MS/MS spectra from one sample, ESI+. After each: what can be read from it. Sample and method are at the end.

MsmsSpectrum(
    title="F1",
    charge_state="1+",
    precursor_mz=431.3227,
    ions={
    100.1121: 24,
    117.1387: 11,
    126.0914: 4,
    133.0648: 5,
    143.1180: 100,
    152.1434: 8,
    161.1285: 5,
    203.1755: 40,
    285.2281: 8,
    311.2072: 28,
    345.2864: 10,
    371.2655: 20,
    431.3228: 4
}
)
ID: Fragment formulas: 203.1755 C10H23N2O2+, 143.1180 C7H15N2O+. Likely formula C21H42N4O5 ([M+H]+, ion C21H43N4O5+). Confidence 0.98. It comes off at 3.5 min.

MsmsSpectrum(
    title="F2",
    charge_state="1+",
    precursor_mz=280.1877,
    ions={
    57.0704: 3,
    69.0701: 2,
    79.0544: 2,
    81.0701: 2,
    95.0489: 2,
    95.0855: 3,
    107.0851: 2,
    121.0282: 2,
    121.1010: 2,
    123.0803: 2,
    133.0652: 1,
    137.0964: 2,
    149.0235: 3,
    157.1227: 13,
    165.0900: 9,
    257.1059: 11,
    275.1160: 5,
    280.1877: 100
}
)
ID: Composition C14H27NNaO3+; not identified further. Another ion of the same compound would help confirm this. Confidence 0.90. It comes off at 3.3 min.

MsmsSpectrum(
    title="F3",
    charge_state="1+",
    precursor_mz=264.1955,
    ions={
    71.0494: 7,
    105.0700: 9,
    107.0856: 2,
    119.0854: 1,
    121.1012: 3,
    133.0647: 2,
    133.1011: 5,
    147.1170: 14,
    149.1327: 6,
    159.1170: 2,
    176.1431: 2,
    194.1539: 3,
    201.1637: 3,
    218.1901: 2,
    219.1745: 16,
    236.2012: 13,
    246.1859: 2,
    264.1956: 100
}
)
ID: Fragment formulas: 236.2012 C15H26NO+, 219.1745 C15H23O+, 147.1170 C11H15+, 105.0700 C8H9+. Composition C16H26NO2+; not identified further. Confidence 0.99. It comes off at 3.4 min.

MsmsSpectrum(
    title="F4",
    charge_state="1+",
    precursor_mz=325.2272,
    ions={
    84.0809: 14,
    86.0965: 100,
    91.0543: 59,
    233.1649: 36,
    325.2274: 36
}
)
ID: Losses: C7H8 (toluene) to 233.1649. Characteristic ions: 91.0543 benzyl/tropylium. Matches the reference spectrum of Denatonium. Formula C21H29N2O, ion [M]+, structure CC[N+](CC)(CC(=O)Nc1c(C)cccc1C)Cc1ccccc1. Stereochemistry is not determined. It comes off at 2.8 min.

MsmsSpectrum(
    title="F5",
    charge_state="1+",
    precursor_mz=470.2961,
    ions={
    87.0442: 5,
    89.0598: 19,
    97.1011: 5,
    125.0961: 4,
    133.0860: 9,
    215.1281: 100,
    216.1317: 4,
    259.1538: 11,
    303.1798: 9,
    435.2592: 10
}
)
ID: Likely formula C21H40O10 ([M+NH4]+, ion C21H44NO10+). Confidence 0.96. It comes off at 2.7 min.
Structure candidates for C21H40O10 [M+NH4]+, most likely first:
O=C(O)CCCCCCCC(=O)OCCOCCOCCOCCOCCOCCO (in silico), p=21%
something else, p=79%

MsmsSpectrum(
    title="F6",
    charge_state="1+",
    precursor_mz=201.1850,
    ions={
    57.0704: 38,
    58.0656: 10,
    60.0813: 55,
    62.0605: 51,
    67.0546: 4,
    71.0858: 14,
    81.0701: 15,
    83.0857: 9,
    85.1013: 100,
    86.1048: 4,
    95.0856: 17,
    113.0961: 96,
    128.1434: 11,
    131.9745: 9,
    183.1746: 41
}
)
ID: Fragment formulas: 183.1746 C12H23O+, 113.0961 C7H13O+, 95.0856 C7H11+, 85.1013 C6H13+, 81.0701 C6H9+, 57.0704 C4H9+. Composition C12H25O2+; not identified further. Confidence 0.98. It comes off at 3.1 min.

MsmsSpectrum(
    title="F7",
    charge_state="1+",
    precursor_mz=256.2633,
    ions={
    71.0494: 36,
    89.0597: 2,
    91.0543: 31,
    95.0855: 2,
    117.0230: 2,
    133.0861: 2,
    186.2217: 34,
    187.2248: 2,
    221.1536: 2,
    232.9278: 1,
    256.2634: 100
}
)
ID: Main product ions: 186.2217 C12H28N+, 95.0855 C7H11+, 71.0494 C4H7O+. Composition C16H34NO+; not identified further. Confidence 1.00. It comes off at 3.3 min.

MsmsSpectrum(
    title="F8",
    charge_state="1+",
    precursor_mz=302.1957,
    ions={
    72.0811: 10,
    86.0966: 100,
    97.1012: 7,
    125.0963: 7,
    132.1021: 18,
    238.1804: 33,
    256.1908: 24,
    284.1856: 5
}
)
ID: Fragment formulas: 256.1908 C14H26NO3+, 238.1804 C14H24NO2+, 132.1021 C6H14NO2+, 86.0966 C5H12N+. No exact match. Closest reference: 3-hydroxypentanoyl leucine, CCC(O)CC(=O)NC(CC(C)C)C(=O)O ([M+H]+ 232.1543), shifted by +70.0419 (+C4H6O). (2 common, 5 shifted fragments) Formula C15H27NO5, [M+H]+. The link is tentative. It comes off at 2.8 min.

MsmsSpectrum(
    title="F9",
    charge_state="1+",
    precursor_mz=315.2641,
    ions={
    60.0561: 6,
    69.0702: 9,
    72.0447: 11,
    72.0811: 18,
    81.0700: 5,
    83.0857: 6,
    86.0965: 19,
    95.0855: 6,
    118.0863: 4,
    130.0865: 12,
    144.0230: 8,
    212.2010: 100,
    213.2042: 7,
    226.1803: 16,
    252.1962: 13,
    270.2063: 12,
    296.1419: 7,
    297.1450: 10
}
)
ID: Fragment formulas: 212.2010 C13H26NO+, 86.0965 C5H12N+. Composition C17H35N2O3+; not identified further. Confidence 0.97. It comes off at 3.0 min.

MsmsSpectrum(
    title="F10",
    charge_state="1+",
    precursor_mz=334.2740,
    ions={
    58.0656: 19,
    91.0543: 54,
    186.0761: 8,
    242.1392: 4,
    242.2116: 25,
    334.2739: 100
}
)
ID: Main product ions: 242.2116 C14H28NO2+, 91.0543 C7H7+, 58.0656 C3H8N+. Likely formula C21H36NO2 ([M]+, ion C21H36NO2+). Confidence 0.97. It comes off at 3.1 min.
Structure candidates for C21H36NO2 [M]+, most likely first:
C[N+](C)(CCCCCCCCCCCC(=O)O)Cc1ccccc1 (in silico), p=20%
something else, p=80%

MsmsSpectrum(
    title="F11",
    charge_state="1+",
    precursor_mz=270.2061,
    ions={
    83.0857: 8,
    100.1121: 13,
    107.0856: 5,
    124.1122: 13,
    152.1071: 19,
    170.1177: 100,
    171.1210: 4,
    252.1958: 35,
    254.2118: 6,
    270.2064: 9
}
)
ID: Main product ions: 252.1958 C15H26NO2+, 170.1177 C9H16NO2+, 152.1071 C9H14NO+, 124.1122 C8H14N+. Likely formula C15H27NO3 ([M+H]+, ion C15H28NO3+). Confidence 0.97. It comes off at 3.1 min.

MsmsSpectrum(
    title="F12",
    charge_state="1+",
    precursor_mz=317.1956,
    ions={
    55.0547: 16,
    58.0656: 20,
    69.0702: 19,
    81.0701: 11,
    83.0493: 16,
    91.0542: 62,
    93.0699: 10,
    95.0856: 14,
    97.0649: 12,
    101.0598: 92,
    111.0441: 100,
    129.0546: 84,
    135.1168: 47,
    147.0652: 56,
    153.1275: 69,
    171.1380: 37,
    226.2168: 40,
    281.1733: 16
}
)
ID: Likely formula C16H28O6 ([M+H]+, ion C16H29O6+). Confidence 0.96. It comes off at 3.4 min.

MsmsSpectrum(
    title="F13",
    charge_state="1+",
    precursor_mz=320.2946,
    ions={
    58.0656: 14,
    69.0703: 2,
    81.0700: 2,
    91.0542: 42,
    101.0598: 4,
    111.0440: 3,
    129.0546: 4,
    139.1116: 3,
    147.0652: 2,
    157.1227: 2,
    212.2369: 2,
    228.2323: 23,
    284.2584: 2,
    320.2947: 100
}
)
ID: Peaks explained: 228.2323 C14H30NO+, 139.1116 C9H15O+, 91.0542 C7H7+, 58.0656 C3H8N+. Likely formula C21H38NO ([M]+, ion C21H38NO+). Confidence 0.92. It comes off at 3.1 min.
Structure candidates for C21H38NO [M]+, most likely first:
benzyl-(12-hydroxydodecyl)-dimethylazanium, C[N+](C)(CCCCCCCCCCCCO)Cc1ccccc1, p=48%
benzyl-(2-hydroxydodecyl)-dimethylazanium, CCCCCCCCCCC(O)C[N+](C)(C)Cc1ccccc1, p=12%
benzyl-(11-hydroxydodecyl)-dimethylazanium, CC(O)CCCCCCCCCC[N+](C)(C)Cc1ccccc1, p=10%
something else, p=30%

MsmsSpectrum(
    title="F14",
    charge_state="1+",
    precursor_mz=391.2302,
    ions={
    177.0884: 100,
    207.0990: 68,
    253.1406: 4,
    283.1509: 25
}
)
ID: Peaks explained: 253.1406 C9H21N2O6+, 207.0990 C8H11N6O+, 177.0884 C7H9N6+. Neutral formula C15H30N6O6 ([M+H]+); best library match Hexa(methoxymethyl)melamine, SMILES COCN(COC)c1nc(N(COC)COC)nc(N(COC)COC)n1. Stereochemistry is not determined. It comes off at 2.9 min.

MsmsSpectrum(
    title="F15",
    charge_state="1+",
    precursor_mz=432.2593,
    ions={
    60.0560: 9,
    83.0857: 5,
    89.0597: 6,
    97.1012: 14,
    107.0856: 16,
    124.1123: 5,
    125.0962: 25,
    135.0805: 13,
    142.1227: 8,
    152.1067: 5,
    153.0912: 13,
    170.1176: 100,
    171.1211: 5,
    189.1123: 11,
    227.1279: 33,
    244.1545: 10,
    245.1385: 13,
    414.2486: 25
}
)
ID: Fragment formulas: 414.2486 C21H36NO7+, 227.1279 C12H19O4+, 170.1176 C9H16NO2+, 125.0962 C8H13O+. Composition C21H38NO8+; not identified further. Confidence 0.93. It comes off at 2.9 min.

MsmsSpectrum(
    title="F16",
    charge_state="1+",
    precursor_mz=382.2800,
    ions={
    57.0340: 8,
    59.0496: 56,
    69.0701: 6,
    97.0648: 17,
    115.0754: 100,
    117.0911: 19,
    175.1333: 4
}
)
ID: Fragments: 117.0911 C6H13O2+, 115.0754 C6H11O2+, 59.0496 C3H7O+. Likely formula C18H36O7 ([M+NH4]+, ion C18H40NO7+). Confidence 0.98. It comes off at 2.8 min.

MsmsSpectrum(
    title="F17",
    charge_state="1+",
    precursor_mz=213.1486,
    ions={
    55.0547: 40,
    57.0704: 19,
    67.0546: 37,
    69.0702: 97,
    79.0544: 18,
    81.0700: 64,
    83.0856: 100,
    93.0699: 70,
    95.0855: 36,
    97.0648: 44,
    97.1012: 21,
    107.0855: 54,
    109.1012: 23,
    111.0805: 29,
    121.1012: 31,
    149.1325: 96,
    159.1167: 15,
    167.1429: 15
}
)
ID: Fragment formulas: 149.1325 C11H17+, 83.0856 C6H11+, 69.0702 C5H9+. [M+H-H2O]+ of Dodecanedioic acid (C12H22O4); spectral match. O=C(O)CCCCCCCCCCC(=O)O Branching and double-bond position are not determined by this spectrum. It comes off at 3.2 min.

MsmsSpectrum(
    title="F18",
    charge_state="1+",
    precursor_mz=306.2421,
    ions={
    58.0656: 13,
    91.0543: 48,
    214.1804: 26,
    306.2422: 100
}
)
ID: Assigned ions: 214.1804 C12H24NO2+, 91.0543 C7H7+, 58.0656 C3H8N+. Composition C19H32NO2+; not identified further. Likely class: Benzene and substituted derivatives. Confidence 1.00. It comes off at 2.7 min.

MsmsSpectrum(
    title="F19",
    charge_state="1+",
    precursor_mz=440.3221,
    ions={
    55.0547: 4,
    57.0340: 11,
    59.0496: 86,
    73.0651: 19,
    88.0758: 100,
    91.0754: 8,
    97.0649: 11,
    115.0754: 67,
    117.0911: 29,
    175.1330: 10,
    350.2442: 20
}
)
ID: Main product ions: 117.0911 C6H13O2+, 115.0754 C6H11O2+, 59.0496 C3H7O+. Composition C21H46NO8+; not identified further. Confidence 1.00. It comes off at 3.1 min.

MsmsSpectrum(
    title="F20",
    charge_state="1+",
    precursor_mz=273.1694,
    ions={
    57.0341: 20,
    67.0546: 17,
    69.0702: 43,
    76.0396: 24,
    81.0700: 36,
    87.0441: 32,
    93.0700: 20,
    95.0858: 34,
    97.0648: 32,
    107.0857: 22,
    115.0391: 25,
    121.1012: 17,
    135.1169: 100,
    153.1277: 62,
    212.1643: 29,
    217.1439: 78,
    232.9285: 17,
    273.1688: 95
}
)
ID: Assigned ions: 217.1439 C11H21O4+, 153.1277 C10H17O+, 135.1169 C10H15+, 69.0702 C5H9+. Likely formula C14H24O5 ([M+H]+, ion C14H25O5+). Confidence 0.83. It comes off at 2.7 min.

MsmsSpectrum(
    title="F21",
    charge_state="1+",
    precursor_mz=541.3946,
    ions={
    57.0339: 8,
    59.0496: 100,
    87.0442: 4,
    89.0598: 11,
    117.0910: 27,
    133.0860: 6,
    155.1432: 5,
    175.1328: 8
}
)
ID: Fragment formulas: 175.1328 C9H19O3+, 117.0910 C6H13O2+, 59.0496 C3H7O+. Neutral formula C27H56O10 ([M+H]+); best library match PPG (9), SMILES CC(O)COC(C)COC(C)COC(C)COC(C)COC(C)COC(C)COC(C)COC(C)CO. Isomers are not excluded. It comes off at 3.5 min.

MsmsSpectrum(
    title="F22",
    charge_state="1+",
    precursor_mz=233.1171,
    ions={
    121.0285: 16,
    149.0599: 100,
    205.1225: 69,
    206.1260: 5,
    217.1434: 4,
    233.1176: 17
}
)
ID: Peaks explained: 205.1225 C13H17O2+, 149.0599 C9H9O2+, 121.0285 C7H5O2+. Composition C14H17O3+; not identified further. Likely class: Organooxygen compounds. Confidence 1.00. It comes off at 3.2 min.

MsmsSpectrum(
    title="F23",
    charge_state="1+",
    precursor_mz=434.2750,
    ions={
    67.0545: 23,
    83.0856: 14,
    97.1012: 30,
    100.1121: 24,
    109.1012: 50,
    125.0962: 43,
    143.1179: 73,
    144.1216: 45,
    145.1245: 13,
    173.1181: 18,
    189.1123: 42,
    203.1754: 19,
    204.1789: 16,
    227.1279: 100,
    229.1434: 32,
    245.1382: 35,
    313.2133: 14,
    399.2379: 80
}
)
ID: Peaks explained: 399.2379 C21H35O7+, 227.1279 C12H19O4+, 125.0962 C8H13O+, 109.1012 C8H13+. Composition C21H40NO8+; not identified further. Confidence 0.98. It comes off at 3.5 min.

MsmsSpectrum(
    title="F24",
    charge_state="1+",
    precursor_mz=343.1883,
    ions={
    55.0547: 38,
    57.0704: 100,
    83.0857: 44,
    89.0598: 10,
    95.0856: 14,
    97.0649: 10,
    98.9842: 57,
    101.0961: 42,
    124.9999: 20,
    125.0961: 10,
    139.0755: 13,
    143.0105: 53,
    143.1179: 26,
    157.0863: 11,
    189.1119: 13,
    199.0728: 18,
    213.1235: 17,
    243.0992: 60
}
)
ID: Fragment formulas: 243.0992 C8H20O6P+, 98.9842 H4O4P+, 57.0704 C4H9+. Likely formula C14H31O7P ([M+H]+, ion C14H32O7P+). Confidence 0.92. It comes off at 3.3 min.
Structure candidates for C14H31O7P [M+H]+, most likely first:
bis(2-butoxyethyl) 2-hydroxyethyl phosphate, CCCCOCCOP(=O)(OCCO)OCCOCCCC, p=30%
CCCCOCCOCCOP(=O)(O)OCCOCCCC (in silico), p=11%
something else, p=59%

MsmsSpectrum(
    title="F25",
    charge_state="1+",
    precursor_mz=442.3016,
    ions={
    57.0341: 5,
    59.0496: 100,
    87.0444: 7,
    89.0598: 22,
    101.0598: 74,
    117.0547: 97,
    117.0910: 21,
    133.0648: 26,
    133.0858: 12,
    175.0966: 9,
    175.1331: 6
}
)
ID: Main product ions: 117.0547 C5H9O3+, 101.0598 C5H9O2+, 59.0496 C3H7O+. Likely formula C20H40O9 ([M+NH4]+, ion C20H44NO9+). Confidence 0.90. It comes off at 2.9 min.

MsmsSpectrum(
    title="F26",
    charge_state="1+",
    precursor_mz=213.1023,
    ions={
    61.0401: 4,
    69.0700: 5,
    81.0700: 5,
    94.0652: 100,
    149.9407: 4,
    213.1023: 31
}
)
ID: Fragment formulas: 94.0652 C6H8N+, 81.0700 C6H9+, 69.0700 C5H9+. [M+H]+ of C13H12N2O: 1,3-Diphenylurea, O=C(Nc1ccccc1)Nc1ccccc1. Likely class: Benzene and substituted derivatives. Confidence 0.93. It comes off at 3.3 min.
Structure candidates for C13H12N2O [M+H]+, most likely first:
1,3-Diphenylurea, O=C(Nc1ccccc1)Nc1ccccc1, p=93%
something else, p=7%

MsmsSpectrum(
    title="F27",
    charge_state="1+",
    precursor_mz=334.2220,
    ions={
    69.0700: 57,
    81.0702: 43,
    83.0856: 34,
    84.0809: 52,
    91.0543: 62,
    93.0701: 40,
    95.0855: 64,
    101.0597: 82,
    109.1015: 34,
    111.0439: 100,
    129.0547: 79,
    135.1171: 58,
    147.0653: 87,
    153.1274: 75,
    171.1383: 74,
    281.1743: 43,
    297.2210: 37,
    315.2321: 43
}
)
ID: Fragment formulas: 171.1383 C10H19O2+, 153.1274 C10H17O+, 147.0653 C6H11O4+, 129.0547 C6H9O3+, 111.0439 C6H7O2+, 101.0597 C5H9O2+. Composition C16H32NO6+; not identified further. Confidence 0.97. It comes off at 3.4 min.

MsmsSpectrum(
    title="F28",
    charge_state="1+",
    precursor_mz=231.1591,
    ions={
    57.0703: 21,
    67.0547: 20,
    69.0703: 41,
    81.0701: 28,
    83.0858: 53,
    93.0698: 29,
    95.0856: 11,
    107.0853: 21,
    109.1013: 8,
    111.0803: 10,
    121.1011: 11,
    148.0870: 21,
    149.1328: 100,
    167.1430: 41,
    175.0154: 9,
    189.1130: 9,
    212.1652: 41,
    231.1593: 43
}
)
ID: Assigned ions: 149.1328 C11H17+, 83.0858 C6H11+, 69.0703 C5H9+. Formula C12H22O4, ion [M+H]+. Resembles Dodecanedioic acid (O=C(O)CCCCCCCCCCC(=O)O) but not peak for peak; possibly an isomer. Lipid shorthand: FA 12:1;O2. The spectrum does not place double bonds or branches. It comes off at 3.2 min.

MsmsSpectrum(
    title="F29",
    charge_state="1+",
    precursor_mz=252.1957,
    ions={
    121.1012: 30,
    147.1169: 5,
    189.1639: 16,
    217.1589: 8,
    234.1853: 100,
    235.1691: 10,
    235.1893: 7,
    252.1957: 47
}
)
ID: Peaks explained: 234.1853 C15H24NO+, 121.1012 C9H13+. Composition C15H26NO2+; not identified further. Confidence 1.00. It comes off at 3.1 min.

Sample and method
Source given for the study: environmental samples
Instrument: Q Exactive
Preparation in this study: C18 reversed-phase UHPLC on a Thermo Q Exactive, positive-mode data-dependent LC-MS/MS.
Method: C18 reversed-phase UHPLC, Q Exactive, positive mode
Study: EMP 500 Metabolomics
